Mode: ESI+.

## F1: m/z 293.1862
293.183 5 C16H25N2O3+ precursor
275.201 8
275.173 5
168.102 100 C9H14NO2+
150.092 13 C9H12NO+
126.092 6 C7H12NO+
121.102 5 C9H13+
109.102 5 C8H13+
108.081 31 C7H10N+
95.086 6 C7H11+
93.070 6 C7H9+
83.086 5 C6H11+
81.070 6 C6H9+
67.055 4 C5H7+
Interpretation: The ion is C16H25N2O3+. Eluted at 3.8 min.

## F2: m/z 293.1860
293.188 5 C16H25N2O3+ precursor
275.201 5
275.175 3
168.102 100 C9H14NO2+
151.112 3
150.092 15 C9H12NO+
126.091 7 C7H12NO+
108.081 32 C7H10N+
83.086 5 C6H11+
Interpretation: The ion is C16H25N2O3+. Eluted at 4.1 min.

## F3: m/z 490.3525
490.355 61 C29H48NO5+ precursor
472.341 13
430.391 6
430.332 100 C27H44NO3+ loss of C2H4O2
412.321 24 C27H42NO2+ loss of C2H6O3
383.295 20 C26H39O2+
273.221 31 C19H29O+
255.211 25 C19H27+
179.107 5 C11H15O2+
173.132 5 C13H17+
161.133 10 C12H17+
147.117 6 C11H15+
121.065 7 C8H9O+
70.066 11 C4H8N+
Interpretation: The ion is C29H48NO5+. Class: Steroids and steroid derivatives. Eluted at 4.1 min.

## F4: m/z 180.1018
180.102 100 C10H14NO2+ precursor
162.091 5 C10H12NO+ loss of H2O
156.970 1
138.091 15 C8H12NO+ loss of C2H2O
136.112 4 C9H14N+ loss of CO2
134.097 1 C9H12N+ loss of CH2O2
134.011 1
121.089 7 C8H11N+•
120.081 11 C8H10N+ loss of C2H4O2
116.972 1
110.097 2 C7H12N+ loss of C3H2O2
78.103 1
Interpretation: The ion is C10H14NO2+. Eluted at 4.1 min.

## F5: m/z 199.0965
199.096 100 C10H15O4+ precursor
141.055 26 C7H9O3+ loss of C3H6O
139.039 22 C7H7O3+ loss of C3H8O
127.039 12 C6H7O3+ loss of C4H8O
125.060 11 C7H9O2+ loss of C3H6O2
113.060 34 C6H9O2+ loss of C4H6O2
109.029 33 C6H5O2+ loss of C4H10O2
99.045 15 C5H7O2+
97.065 19 C6H9O+
95.050 34 C6H7O+
87.045 16 C4H7O2+
81.034 57 C5H5O+
73.065 13 C4H9O+
59.050 18 C3H7O+
Interpretation: Ion C10H15O4+, likely [M+H]+ of C10H14O4; structure open. Eluted at 4.3 min.
Possible structures for C10H14O4 [M+H]+ (probability): 2-[5-(methoxymethyl)furan-2-yl]-1,3-dioxane, COCc1ccc(C2OCCCO2)o1, p=0.23 | none of these, p=0.77

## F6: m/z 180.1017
180.102 100 C10H14NO2+ precursor
162.091 6 C10H12NO+ loss of H2O
138.091 15 C8H12NO+ loss of C2H2O
136.112 3 C9H14N+ loss of CO2
134.096 2 C9H12N+ loss of CH2O2
121.089 7 C8H11N+•
120.081 12 C8H10N+ loss of C2H4O2
116.972 1
110.097 3 C7H12N+ loss of C3H2O2
107.073 1
Interpretation: The ion is C10H14NO2+. Eluted at 4.4 min.

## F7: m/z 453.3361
453.338 100 C30H45O3+ precursor
435.325 50 C30H43O2+ loss of H2O
313.216 13 C21H29O2+
299.200 14
171.117 14 C13H15+
157.101 13 C12H13+
135.117 16 C10H15+
121.101 13 C9H13+
119.086 17 C9H11+
109.101 20 C8H13+
107.086 19 C8H11+
97.102 21 C7H13+
95.086 27 C7H11+
59.050 13 C3H7O+
Interpretation: The ion is C30H45O3+. Eluted at 4.8 min.
Possible structures for C30H46O4 [M+H-H2O]+ (probability): 15-hydroxy-ganoderic acid S, CC(=CCCC(C)C1CC(O)C2(C)C3=CCC4C(C)(CCC(O)C4(C)C)C3=CCC12C)C(=O)O, p=0.07 | CC(C)=CCCC(C(=O)O)C1C(O)CC2(C)C3=CCC4C(C)(CCC(O)C4(C)C)C3=CCC12C, p=0.04 | none of these, p=0.89

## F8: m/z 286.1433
286.144 63 C17H20NO3+ precursor
201.055 100 C12H9O3+ loss of C5H11N
173.060 5 C11H9O2+
171.044 6 C11H7O2+
143.049 5 C10H7O+
135.044 19 C8H7O2+
115.054 5 C9H7+
112.076 6 C6H10NO+
84.081 4 C5H10N+ tetrahydropyridinium (piperidine type)
69.071 3 C5H9+
Interpretation: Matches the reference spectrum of Piperine. Formula C17H19NO3, ion [M+H]+, structure O=C(C=CC=Cc1ccc2c(c1)OCO2)N1CCCCC1. (Alkaloids and derivatives). Eluted at 4.8 min.

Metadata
Source: Homo sapiens
Mass spectrometer: Q Exactive
Clinical group: rheumatoid arthritis
Time: visit T3
Method: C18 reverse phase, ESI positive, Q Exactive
Extract: methanol-water (1:1)
Material: feces
Treatment: anti-inflammatory diet
Dataset: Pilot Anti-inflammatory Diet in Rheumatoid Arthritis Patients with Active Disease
Tags: rheumatoid arthritis, diet
